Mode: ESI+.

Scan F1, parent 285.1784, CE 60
strong (>30%): 56.050 [C3H6N+] 68.050 [C4H6N+] 70.066 [C4H8N+] 84.081 [C5H10N+] 95.061 [C5H7N2+] 110.072
medium (5-30%): 55.055 [C4H7+] 80.050 [C5H6N+] 83.061 [C4H7N2+] 154.083
-> The ion is C12H26N2NaO4+. Another ion of the same compound would help confirm this. Estimated probability 0.98. Retention time: 1.8 min.

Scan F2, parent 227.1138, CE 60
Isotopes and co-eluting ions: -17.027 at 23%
strong (>30%): 70.066 [C4H8N+]
medium (5-30%): 55.935 56.050 [C3H6N+] 67.936 72.938 81.034 [C5H5O+] 84.081 [C5H10N+] 114.961 116.071 [C5H10NO2+] 203.881
-> The ion is C9H15N4O3+. Estimated probability 0.90. Retention time: 1.9 min.
Candidates for C9H14N4O3 [M+H]+, with the chance of each: 1-(azetidin-1-yl)-3-(2-nitroimidazol-1-yl)propan-2-ol, O=[N+]([O-])c1nccn1CC(O)CN1CCC1: 17% | Nimorazole, O=[N+]([O-])c1cncn1CCN1CCOCC1: 11% | CC1CN1CC(O)Cn1ccnc1[N+](=O)[O-]: 3% | something else: 69%

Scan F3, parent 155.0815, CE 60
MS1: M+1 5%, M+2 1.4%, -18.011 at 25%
strong (>30%): 95.061 [C5H7N2+ loss of C2H4O2] 137.071 [C7H9N2O+ loss of H2O]
medium (5-30%): 68.050 [C4H6N+ loss of C3H5NO2] 72.938 109.076 [C6H9N2+ loss of CH2O2] 155.081 [precursor]
weak (<5%): 54.035 90.948 96.064 113.964
-> Likely formula C7H10N2O2 ([M+H]+, ion C7H11N2O2+). Estimated probability 0.99. Retention time: 2.6 min.
Candidates for C7H10N2O2 [M+H]+, with the chance of each: 3-(1-methylimidazol-4-yl)propanoic acid, Cn1cnc(CCC(=O)O)c1: 23% | something else: 77%

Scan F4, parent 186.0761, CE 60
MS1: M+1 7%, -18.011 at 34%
strong (>30%): 96.045 [C5H6NO+ loss of C3H6O3] 126.055 [C6H8NO2+ loss of C2H4O2] 138.055 [C7H8NO2+ loss of CH4O2] 144.066 [C6H10NO3+ loss of C2H2O]
medium (5-30%): 69.034 [C4H5O+] 72.938 81.034 [C5H5O+] 84.045 [C4H6NO+] 97.029 [C5H5O2+ loss of C3H7NO2] 98.061 [C5H8NO+ loss of C3H4O3]
-> Likely formula C8H15NO6 ([M+H-2H2O]+, ion C8H12NO4+). Estimated probability 0.74. Retention time: 1.7 min.
Candidates, with the chance of each: N-acetylglucosamine, CC(=O)NC1C(O)OC(CO)C(O)C1O as [M+H-2H2O]+: 27% | CC(=O)NC1C2OCC(O2)C(O)C1O as [M+H-H2O]+: 17% | N-Acetyl-D-Mannosamine, CC(=O)NC(C=O)C(O)C(O)C(O)CO as [M+H-2H2O]+: 13% | CC(=O)NC1=CC(O)C(CO)OC1O as [M+H-H2O]+: 4% | something else: 39%

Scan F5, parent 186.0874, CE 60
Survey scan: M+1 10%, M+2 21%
strong (>30%): 87.056 [C3H7N2O+ loss of C4H5NO2] 186.087 [precursor]
medium (5-30%): 55.935 56.966 69.046 [C3H5N2+] 72.045 [C3H6NO+] 72.938 115.050 [C4H7N2O2+ loss of C3H5NO] 118.968 140.082 [C6H10N3O+ loss of CH2O2]
-> The ion is C7H12N3O3+. Estimated probability 0.92. Retention time: 2.5 min.

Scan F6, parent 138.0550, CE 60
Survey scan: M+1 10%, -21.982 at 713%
strong (>30%): 96.045 [C5H6NO+ loss of C2H2O] 138.055 [precursor]
medium (5-30%): 68.050 [C4H6N+ loss of C3H2O2] 69.034 [C4H5O+ loss of C3H3NO] 82.066 [C5H8N+ loss of C2O2] 110.060 [C6H8NO+ loss of CO]
weak (<5%): 65.039 94.066 [C6H8N+ loss of CO2] 97.029 97.048
-> The ion is C7H8NO2+. Estimated probability 1.00. Retention time: 1.7 min.

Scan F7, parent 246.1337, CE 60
strong (>30%): 55.055 [C4H7+] 70.066 [C4H8N+] 72.082 [C4H10N+] 81.034 [C5H5O+] 83.050 [C5H7O+] 84.045 [C4H6NO+] 84.081 [C5H10N+] 90.055 [C3H8NO2+] 112.076 [C6H10NO+] 246.134 [precursor]
-> The ion is C11H20NO5+. Estimated probability 0.96. Retention time: 2.5 min.

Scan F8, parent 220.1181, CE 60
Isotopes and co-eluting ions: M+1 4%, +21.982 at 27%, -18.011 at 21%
strong (>30%): 55.935 57.071 [C4H9+] 67.055 [C5H7+] 70.029 [C3H4NO+] 85.066 [C5H9O+] 90.904 128.107 [C7H14NO+ loss of C2H4O4] 174.113 [C8H16NO3+ loss of CH2O2] 202.975 220.118 [precursor]
-> Likely formula C9H17NO5 ([M+H]+, ion C9H18NO5+). Class: Carboxylic acids and derivatives. Estimated probability 0.98. Retention time: 2.5 min.

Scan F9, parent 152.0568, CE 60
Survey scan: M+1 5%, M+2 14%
strong (>30%): 110.035 [C4H4N3O+ loss of CH2N2] 152.057 [precursor]
medium (5-30%): 55.030 [C2H3N2+ loss of C3H3N3O] 80.025 [C3H2N3+ loss of C2H4N2O] 82.040 [C3H4N3+ loss of C2H2N2O] 92.900 107.036 [C4H3N4+ loss of CH3NO] 109.052 128.046 135.030 [C5H3N4O+ loss of NH3]
-> The ion is C5H6N5O+. Class: Imidazopyrimidines. Estimated probability 1.00. Retention time: 2.5 min.

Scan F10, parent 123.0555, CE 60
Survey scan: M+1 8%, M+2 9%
strong (>30%): 81.045 [C4H5N2+ loss of C2H2O] 95.061 [C5H7N2+ loss of CO] 123.055 [precursor]
medium (5-30%): 68.050 [C4H6N+ loss of C2HNO] 95.050
weak (<5%): 54.035 [C3H4N+ loss of C3H3NO] 64.928 80.050 96.045 99.056
-> The ion is C6H7N2O+. Estimated probability 1.00. Retention time: 2.4 min.
Candidates, with the chance of each: imidazole propionate, O=C(O)CCc1c[nH]cn1 as [M+H-H2O]+: 30% | 2-Acetylpyrazine, CC(=O)c1cnccn1 as [M+H]+: 5% | something else: 65%

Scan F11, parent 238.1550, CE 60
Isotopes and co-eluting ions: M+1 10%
strong (>30%): 58.066 [C3H8N+] 72.082 [C4H10N+] 150.055 [C8H8NO2+ loss of C4H12N2]
medium (5-30%): 79.055 [C6H7+] 101.108 [C5H13N2+] 117.057 130.065 [C9H8N+] 132.081 [C9H10N+] 176.071
weak (<5%): 95.050 [C6H7O+]
-> Likely formula C12H19N3O2 ([M+H]+, ion C12H20N3O2+). Class: Benzene and substituted derivatives. Estimated probability 0.99. Retention time: 2.5 min.

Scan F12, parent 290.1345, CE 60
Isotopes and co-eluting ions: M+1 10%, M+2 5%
strong (>30%): 86.061 [C4H8NO+] 87.045 [C4H7O2+] 146.092 [C5H12N3O2+] 290.134 [precursor]
medium (5-30%): 57.034 [C3H5O+] 60.056 69.034 [C4H5O+] 70.066 [C4H8N+] 200.103 [C8H14N3O3+ loss of C3H6O3] 272.124
-> The ion is C11H20N3O6+. Estimated probability 0.98. Retention time: 2.5 min.

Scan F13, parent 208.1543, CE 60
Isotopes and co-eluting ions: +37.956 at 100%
strong (>30%): 208.154 [precursor]
medium (5-30%): 51.022 55.935 58.066 [C3H8N+] 70.066 [C4H8N+] 72.938 79.999 84.082 [C5H10N+] 90.949 102.092 [C5H12NO+]
-> The ion is C9H22NO4+. Estimated probability 0.92. Retention time: 1.9 min.

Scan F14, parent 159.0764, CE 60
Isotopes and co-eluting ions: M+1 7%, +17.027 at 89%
strong (>30%): 70.066 [C4H8N+ loss of C2H3NO3]
medium (5-30%): 56.943 72.938 113.071 [C5H9N2O+ loss of CH2O2] 113.964 159.076 [precursor]
weak (<5%): 55.935 90.948 114.055 [C5H8NO2+ loss of CH3NO] 131.974
-> The ion is C6H11N2O3+. Class: Carboxylic acids and derivatives. Estimated probability 1.00. Retention time: 1.5 min.

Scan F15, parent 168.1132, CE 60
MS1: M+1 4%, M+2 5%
strong (>30%): 109.076 [C6H9N2+ loss of C2H5NO]
medium (5-30%): 68.050 [C4H6N+] 72.938 90.904 116.966 126.103 [C6H12N3+ loss of C2H2O] 150.055 168.114 [precursor]
weak (<5%): 94.066 [C6H8N+ loss of C2H6N2O] 97.076
-> Likely formula C8H13N3O ([M+H]+, ion C8H14N3O+). Estimated probability 0.98. Retention time: 2.7 min.
Candidates for C8H13N3O [M+H]+, with the chance of each: N-[2-(1-methylimidazol-4-yl)ethyl]acetamide, CC(=O)NCCc1cn(C)cn1: 33% | something else: 67%

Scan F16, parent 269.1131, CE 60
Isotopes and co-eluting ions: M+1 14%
strong (>30%): 84.081 [C5H10N+]
medium (5-30%): 56.050 [C3H6N+] 112.040 [C5H6NO2+] 130.086 [C6H12NO2+]
weak (<5%): 67.055 [C5H7+] 96.045 140.034
-> The ion is C12H17N2O5+. Class: Carboxylic acids and derivatives. Estimated probability 1.00. Retention time: 1.8 min.

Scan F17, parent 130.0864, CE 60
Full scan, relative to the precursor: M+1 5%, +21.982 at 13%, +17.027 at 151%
strong (>30%): 84.045 [C4H6NO+ loss of C2H6O] 84.081 [C5H10N+ loss of CH2O2]
medium (5-30%): 56.050 [C3H6N+ loss of C3H6O2] 70.066 [C4H8N+ loss of C2H4O2] 71.930 130.086 [precursor]
weak (<5%): 70.943 72.938 107.001 125.961
-> The ion is C6H12NO2+. Class: Carboxylic acids and derivatives. May be an in-source fragment. Estimated probability 1.00. Retention time: 1.4 min.

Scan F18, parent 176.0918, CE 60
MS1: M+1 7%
strong (>30%): 70.066 [C4H8N+] 87.045 [C4H7O2+ loss of C3H7NO2] 98.061 [C5H8NO+ loss of C2H6O3]
medium (5-30%): 55.935 69.034 [C4H5O+] 112.076 [C6H10NO+ loss of CH2O2 + H2O] 116.071 [C5H10NO2+ loss of C2H4O2] 140.070 [C7H10NO2+ loss of 2 H2O] 159.076 176.092 [precursor]
-> Likely formula C7H13NO4 ([M+H]+, ion C7H14NO4+). Class: Carboxylic acids and derivatives. Estimated probability 0.97. Retention time: 1.8 min.
Candidates for C7H13NO4 [M+H]+, with the chance of each: Spermidic acid, O=C(O)CCCNCCC(=O)O: 39% | something else: 61%

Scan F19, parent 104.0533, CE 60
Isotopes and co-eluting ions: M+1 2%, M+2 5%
strong (>30%): 56.050 [C3H6N+ loss of CH4S] 61.011 [C2H5S+ loss of C2H5N]
-> Likely formula C4H9NS ([M+H]+, ion C4H10NS+). Estimated probability 0.98. Retention time: 2.6 min.
Candidates for C4H9NS [M+H]+, with the chance of each: CSCCC=N (in silico): 15% | 1-(methylsulfanylmethyl)aziridine, CSCN1CC1: 8% | N-(methylsulfanylmethyl)ethenamine, C=CNCSC: 7% | something else: 70%

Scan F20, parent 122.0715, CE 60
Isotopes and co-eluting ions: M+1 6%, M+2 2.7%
strong (>30%): 81.045 [C4H5N2+ loss of C2H3N] 122.071 [precursor]
medium (5-30%): 54.035 [C3H4N+ loss of C3H4N2] 80.050 [C5H6N+ loss of CH2N2] 95.050
weak (<5%): 62.930 79.055 105.004 105.034
-> The ion is C6H8N3+. Estimated probability 1.00. Retention time: 1.6 min.

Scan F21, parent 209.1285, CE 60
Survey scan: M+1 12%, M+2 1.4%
strong (>30%): 55.055 [C4H7+] 109.076 [C6H9N2+] 110.060 [C6H8NO+ loss of C5H9NO] 209.128 [precursor]
medium (5-30%): 59.050 [C3H7O+] 65.039 [C5H5+] 83.050 [C5H7O+] 92.050 [C6H6N+] 101.060 [C5H9O2+]
weak (<5%): 80.050 [C5H6N+]
-> The ion is C11H17N2O2+. Class: Pyridines and derivatives. Estimated probability 0.98. Retention time: 1.3 min.

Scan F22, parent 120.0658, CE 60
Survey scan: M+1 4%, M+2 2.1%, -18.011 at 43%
strong (>30%): 56.050 [C3H6N+ loss of CH2O2 + H2O] 74.061 [C3H8NO+ loss of CH2O2]
medium (5-30%): 57.034 [C3H5O+ loss of CH5NO2] 102.055 [C4H8NO2+ loss of H2O]
weak (<5%): 75.045 84.045 102.092 120.066 [precursor]
-> Likely formula C4H9NO3 ([M+H]+, ion C4H10NO3+). Class: Carboxylic acids and derivatives. Estimated probability 1.00. Retention time: 1.5 min.
Candidates for C4H9NO3 [M+H]+, with the chance of each: threonine, CC(O)C(N)C(=O)O: 16% | something else: 84%

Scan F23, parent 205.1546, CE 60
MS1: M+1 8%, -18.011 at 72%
strong (>30%): 84.081 [C5H10N+]
medium (5-30%): 56.050 [C3H6N+] 65.039 67.055 [C5H7+] 130.086 [C6H12NO2+ loss of C3H9NO] 149.023 205.154 [precursor]
weak (<5%): 70.066 [C4H8N+] 121.029 142.123 [C8H16NO+ loss of CH5NO2]
-> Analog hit: N-Methyllysine | CNCCCCC(N)C(=O)O | [M+H]+ | delta +44.0262 | +C2H4O. Likely C9H20N2O3, observed as [M+H]+. Treat the relationship as a lead only. Retention time: 1.4 min.

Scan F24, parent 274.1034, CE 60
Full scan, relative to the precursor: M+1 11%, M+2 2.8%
strong (>30%): 70.066 [C4H8N+] 228.098
medium (5-30%): 149.071 [C8H9N2O+] 210.087 [C9H12N3O3+ loss of CH2O2 + H2O]
weak (<5%): 72.938 84.081 164.082 175.051 214.163 274.103 [precursor]
-> The ion is C10H16N3O6+. Estimated probability 0.95. Retention time: 2.7 min.

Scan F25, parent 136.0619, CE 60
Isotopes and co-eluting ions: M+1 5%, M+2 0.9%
strong (>30%): 136.062 [precursor]
medium (5-30%): 94.040 [C4H4N3+ loss of CH2N2] 119.035 [C5H3N4+ loss of NH3]
weak (<5%): 55.935 56.943 67.030 [C3H3N2+ loss of C2H3N3] 72.938 90.948 92.025 [C4H2N3+ loss of CH4N2] 109.051 [C4H5N4+ loss of HCN]
-> Level 2: Adenine | C5H5N5 | [M+H]+ | Nc1nc[nH]c2ncnc1-2. (Organoheterocyclic compounds / Imidazopyrimidines). Retention time: 2.5 min.

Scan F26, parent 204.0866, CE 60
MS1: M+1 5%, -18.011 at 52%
strong (>30%): 55.935 72.938 84.045 [C4H6NO+] 96.045 [C5H6NO+] 126.055 [C6H8NO2+ loss of C2H6O3] 138.055 [C7H8NO2+ loss of CH6O3]
medium (5-30%): 69.034 [C4H5O+] 90.948 98.060 [C5H8NO+] 144.066 [C6H10NO3+ loss of C2H4O2]
-> The ion is C8H14NO5+. Estimated probability 1.00. Retention time: 1.6 min.

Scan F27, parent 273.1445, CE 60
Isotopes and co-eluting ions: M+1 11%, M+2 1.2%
strong (>30%): 84.081 [C5H10N+]
medium (5-30%): 56.050 [C3H6N+] 67.055 [C5H7+] 130.086 [C6H12NO2+] 273.145 [precursor]
weak (<5%): 70.066 83.037 194.944
-> The ion is C12H21N2O5+. Class: Carboxylic acids and derivatives. Estimated probability 0.98. Retention time: 1.4 min.

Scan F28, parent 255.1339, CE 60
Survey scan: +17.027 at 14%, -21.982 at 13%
strong (>30%): 84.081 [C5H10N+]
medium (5-30%): 56.050 [C3H6N+] 67.055 [C5H7+] 80.050 [C5H6N+] 108.045 [C6H6NO+] 110.072 123.056 [C6H7N2O+] 124.039 [C6H6NO2+] 126.055 [C6H8NO2+] 130.086 [C6H12NO2+]
-> The ion is C12H19N2O4+. Class: Carboxylic acids and derivatives. Estimated probability 1.00. Retention time: 1.9 min.
Candidates, with the chance of each: NC(CCCC[n+]1cc(O)cc(CO)c1)C(=O)O as [M]+: 12% | Pyridosine, Cc1cc(=O)c(O)cn1CCCCC(N)C(=O)O as [M+H]+: 10% | Cc1c(O)c(=O)ccn1CCCCC(N)C(=O)O as [M+H]+: 4% | something else: 74%

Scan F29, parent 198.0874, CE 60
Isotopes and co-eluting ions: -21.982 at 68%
strong (>30%): 110.072 [C5H8N3+ loss of C3H4O3]
medium (5-30%): 70.066 72.938 83.061 [C4H7N2+] 93.045 [C5H5N2+] 95.061 [C5H7N2+] 112.040 112.051 152.082 [C7H10N3O+ loss of CH2O2] 156.077 [C6H10N3O2+ loss of C2H2O]
-> Formula C8H11N3O3, ion [M+H]+. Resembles N-Acetylhistidine (C(=O)(O)C(Cc1c[nH]cn1)NC(C)=O) but not peak for peak; possibly an isomer. (Carboxylic acids and derivatives). Retention time: 1.9 min.

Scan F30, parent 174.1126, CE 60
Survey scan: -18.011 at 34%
strong (>30%): 70.066 [C4H8N+] 72.938 82.066 [C5H8N+ loss of C3H8O3] 110.097 [C7H12N+ loss of CH2O2 + H2O] 114.055 [C5H8NO2+ loss of C3H8O] 128.071 [C6H10NO2+ loss of C2H6O] 128.107 [C7H14NO+ loss of CH2O2] 174.113 [precursor]
medium (5-30%): 55.055 [C4H7+] 156.102 [C8H14NO2+ loss of H2O]
-> Likely formula C8H15NO3 ([M+H]+, ion C8H16NO3+). Estimated probability 0.97. Retention time: 2.4 min.

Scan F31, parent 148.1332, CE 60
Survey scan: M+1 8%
strong (>30%): 148.133 [precursor]
medium (5-30%): 60.082 [C3H10N+ loss of C4H8O2]
weak (<5%): 58.066 [C3H8N+ loss of C4H10O2] 84.045 89.060
-> The ion is C7H18NO2+. Class: Organonitrogen compounds. Estimated probability 1.00. Retention time: 1.8 min.
Candidates for C7H18NO2 [M]+, with the chance of each: 2-(2-hydroxyethoxy)ethyl-trimethylazanium, C[N+](C)(C)CCOCCO: 14% | CC(O)C(O)C[N+](C)(C)C (in silico): 8% | 2,4-dihydroxybutyl(trimethyl)azanium, C[N+](C)(C)CC(O)CCO: 5% | something else: 73%

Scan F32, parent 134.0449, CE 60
strong (>30%): 72.082 74.024 [C2H4NO2+ loss of C2H4O2] 88.040 [C3H6NO2+ loss of CH2O2] 92.901
medium (5-30%): 58.066 70.066 74.061 74.938 90.092 92.949
-> Best structure, with high confidence: Aspartic acid, NC(CC(=O)O)C(=O)O (C4H7NO4, [M+H]+). Estimated probability 0.94. Retention time: 1.5 min.
Candidates for C4H7NO4 [M+H]+, with the chance of each: Aspartic acid, NC(CC(=O)O)C(=O)O: 94% | something else: 6%

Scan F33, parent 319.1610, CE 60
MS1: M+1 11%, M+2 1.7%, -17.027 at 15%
strong (>30%): 70.066 [C4H8N+]
medium (5-30%): 60.057 116.071 [C5H10NO2+] 204.097 301.151 [C12H21N4O5+ loss of H2O] 319.161 [precursor]
weak (<5%): 84.081 [C5H10N+] 112.087 [C5H10N3+] 158.092 [C6H12N3O2+] 175.118
-> Likely formula C12H22N4O6 ([M+H]+, ion C12H23N4O6+). Class: Carboxylic acids and derivatives. Estimated probability 0.82. Retention time: 1.4 min.
Candidates for C12H22N4O6 [M+H]+, with the chance of each: Imidazolone A, NC(CCCN=C1NC(=O)C(CC(O)C(O)CO)N1)C(=O)O: 21% | NC1=NC(CC(O)C(O)CO)C(=O)N1CCCC(N)C(=O)O: 10% | NC(CCCN=C1NC(C(=O)O)CC(C(O)CO)N1)C(=O)O (in silico): 3% | NC(CCCN=C1NCC(C(=O)C(O)C(O)CO)N1)C(=O)O (in silico): 3% | something else: 63%

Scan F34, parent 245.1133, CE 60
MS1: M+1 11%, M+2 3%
strong (>30%): 137.071 [C7H9N2O+] 186.100 245.113 [precursor]
medium (5-30%): 70.066 [C4H8N+] 84.081 [C5H10N+] 110.061 [C6H8NO+] 138.055 [C7H8NO2+] 150.079 [C8H10N2O+•] 184.084 [C8H12N2O3+•] 230.090
-> Best structure, with high confidence: palythine, COC1C(=N)CC(O)(CO)CC1=NCC(=O)O (C10H16N2O5, [M+H]+). Class: Carboxylic acids and derivatives. Estimated probability 0.91. Retention time: 1.8 min.
Candidates for C10H16N2O5 [M+H]+, with the chance of each: palythine, COC1C(=N)CC(O)(CO)CC1=NCC(=O)O: 91% | something else: 9%

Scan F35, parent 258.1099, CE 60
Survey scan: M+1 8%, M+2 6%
strong (>30%): 86.097 [C5H12N+] 104.107 [C5H14NO+] 125.000 [C2H6O4P+]
medium (5-30%): 60.082 [C3H10N+] 71.074 98.985 [H4O4P+] 184.073 [C5H15NO4P+ loss of C3H6O2] 258.111 [precursor]
weak (<5%): 56.050 [C3H6N+] 84.081
-> C8H20NO6P, seen as [M+H]+. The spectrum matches Glycero-3-phosphocholine, C[N+](C)(C)CCOP(=O)([O-])OCC(O)CO (MSI level 2). Class: Lipids and lipid-like molecules > Glycerophospholipids. Retention time: 1.5 min.

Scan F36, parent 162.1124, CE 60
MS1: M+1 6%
strong (>30%): 58.066 [C3H8N+] 60.082 [C3H10N+] 116.972 162.112 [precursor]
medium (5-30%): 57.936 58.944 59.074 85.029 [C4H5O2+ loss of C3H11NO] 102.092 [C5H12NO+ loss of C2H4O2] 103.039 [C4H7O3+ loss of C3H9N]
-> The ion is C7H16NO3+. Estimated probability 1.00. Retention time: 1.6 min.

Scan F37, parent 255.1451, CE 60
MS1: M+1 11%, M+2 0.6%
strong (>30%): 84.081 [C5H10N+] 121.076 [C7H9N2+] 167.081 [C8H11N2O2+ loss of C3H8N2O] 210.124
medium (5-30%): 95.061 [C5H7N2+] 119.061 [C7H7N2+] 139.050 [C6H7N2O2+] 164.082 [C8H10N3O+ loss of C3H9NO2] 210.090 255.145 [precursor]
-> The ion is C11H19N4O3+. Class: Carboxylic acids and derivatives. Estimated probability 0.91. Retention time: 1.4 min.

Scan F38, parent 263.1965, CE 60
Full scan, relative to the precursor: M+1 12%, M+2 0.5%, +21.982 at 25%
strong (>30%): 58.066 [C3H8N+] 132.102 [C6H14NO2+]
medium (5-30%): 59.074
-> The ion is C12H27N2O4+. Estimated probability 1.00. Retention time: 1.7 min.

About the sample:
Sample origin: Rattus norvegicus
MS platform: Thermo Q Exactive Orbitrap
Preparation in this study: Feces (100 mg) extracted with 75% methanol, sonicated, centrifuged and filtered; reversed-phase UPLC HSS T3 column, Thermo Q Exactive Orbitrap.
Health: CCl4-induced liver fibrosis
Material: feces
Dose: 100 mg/kg body weight
Time: 2 weeks
Run details: concentration: 100 mg/kg (body weight)
Study: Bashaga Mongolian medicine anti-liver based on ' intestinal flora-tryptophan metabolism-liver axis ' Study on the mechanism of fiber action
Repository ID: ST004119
